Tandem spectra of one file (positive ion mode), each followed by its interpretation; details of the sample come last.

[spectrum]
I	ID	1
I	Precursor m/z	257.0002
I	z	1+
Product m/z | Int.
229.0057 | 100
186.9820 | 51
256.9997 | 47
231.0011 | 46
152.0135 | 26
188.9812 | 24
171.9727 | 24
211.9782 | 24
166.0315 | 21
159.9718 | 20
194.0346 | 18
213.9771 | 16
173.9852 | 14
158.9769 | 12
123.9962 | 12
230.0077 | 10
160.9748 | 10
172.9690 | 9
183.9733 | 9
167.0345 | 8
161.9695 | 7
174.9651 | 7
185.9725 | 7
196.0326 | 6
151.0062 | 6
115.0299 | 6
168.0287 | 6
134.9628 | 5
Ion C9H7Cl2N4O+, likely [M+H]+ of C9H6Cl2N4O; structure open. Class: Benzene and substituted derivatives. Estimated probability 0.99. Retention 199 s.
Peaks:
256.9997: precursor
229.0057: C8H7Cl2N4+ loss of CO
211.9782: C8H4Cl2N3+ loss of CH3NO
183.9733: C8H4Cl2N+ loss of CH3N3O
172.9690: C6H3Cl2N2+ loss of C3H4N2O
171.9727: C7H4Cl2N+ loss of C2H3N3O
159.9718: C6H4Cl2N+ loss of C3H3N3O
158.9769: C7H5Cl2+ loss of C2H2N4O
151.0062: C7H4ClN2+ loss of C2H3ClN2O
123.9962: C6H3ClN+ loss of C3H4ClN3O
Possible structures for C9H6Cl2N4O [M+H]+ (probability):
3-amino-6-(2,3-dichlorophenyl)-4H-1,2,4-triazin-5-one, Nc1nnc(-c2cccc(Cl)c2Cl)c(=O)[nH]1 (0.48)
something else (0.52)

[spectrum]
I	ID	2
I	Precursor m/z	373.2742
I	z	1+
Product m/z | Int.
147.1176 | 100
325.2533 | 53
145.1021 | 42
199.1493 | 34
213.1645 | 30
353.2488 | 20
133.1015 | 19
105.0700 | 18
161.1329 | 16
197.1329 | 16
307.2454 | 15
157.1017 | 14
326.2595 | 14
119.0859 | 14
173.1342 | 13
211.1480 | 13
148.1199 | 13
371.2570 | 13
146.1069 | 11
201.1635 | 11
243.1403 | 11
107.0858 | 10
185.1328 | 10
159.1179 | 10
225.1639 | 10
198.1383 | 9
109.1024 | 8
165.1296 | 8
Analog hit: 3-alpha-7-beta-12-keto | CC(CCC(=O)O)C1CCC2C3C(O)CC4CC(O)CCC4(C)C3CC(=O)C12C | [M+H-H2O]+ | delta -15.9949 | -O. Ion formula C24H37O3+. The link is tentative. Retention 339 s.
Peaks:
325.2533: C23H33O+ loss of CH4O2
307.2454: C23H31+ loss of CH6O3
243.1403: C16H19O2+ loss of C8H18O
225.1639: C17H21+ loss of C7H16O3
213.1645: C16H21+ loss of C8H16O3
211.1480: C16H19+ loss of C8H18O3
199.1493: C15H19+ loss of C9H18O3
197.1329: C15H17+ loss of C9H20O3
185.1328: C14H17+ loss of C10H20O3
173.1342: C13H17+
161.1329: C12H17+
159.1179: C12H15+
157.1017: C12H13+
147.1176: C11H15+
145.1021: C11H13+
119.0859: C9H11+
107.0858: C8H11+
105.0700: C8H9+

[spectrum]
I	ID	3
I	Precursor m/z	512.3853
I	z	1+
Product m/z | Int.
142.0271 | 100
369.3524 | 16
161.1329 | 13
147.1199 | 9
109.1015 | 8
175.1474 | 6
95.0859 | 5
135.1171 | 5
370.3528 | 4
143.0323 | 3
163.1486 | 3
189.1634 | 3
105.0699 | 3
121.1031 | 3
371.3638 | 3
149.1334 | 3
Ion formula probably C29H55NO4P+. Estimated probability 0.65. Retention 483 s.
Peaks:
369.3524: C27H45+ loss of C2H10NO4P
161.1329: C12H17+
142.0271: C2H9NO4P+
135.1171: C10H15+
109.1015: C8H13+
95.0859: C7H11+
Possible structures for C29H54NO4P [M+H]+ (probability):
CC(C)CCCC(C)C1CCC2C3CCC4CC(NCCOP(=O)(O)O)CCC4(C)C3CCC12C (in silico) (0.12)
CC(C)CCCC(C)C1CCC2C3CCC4CC(OP(=O)(O)OCCN)CCC4(C)C3CCC12C (in silico) (0.04)
something else (0.84)

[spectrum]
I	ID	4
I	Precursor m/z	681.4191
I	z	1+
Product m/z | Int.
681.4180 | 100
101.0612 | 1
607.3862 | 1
Ion C35H62NaO11+, likely [M+Na]+ of C35H62O11; structure open. Another ion of the same compound would help confirm this. Estimated probability 0.92. Retention 442 s.
Peaks:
681.4180: precursor
101.0612: C5H9O2+

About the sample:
Source: Homo sapiens
Mass spectrometer: maXis
Preparation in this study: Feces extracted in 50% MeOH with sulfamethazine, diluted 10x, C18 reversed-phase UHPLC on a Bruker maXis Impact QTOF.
Run details: material: feces; treatment: no buffer; clinical group: HIV infection with opioid and methamphetamine addiction; extract: 50% methanol; method: C18 RP-UHPLC, Bruker maXis Impact
Dataset: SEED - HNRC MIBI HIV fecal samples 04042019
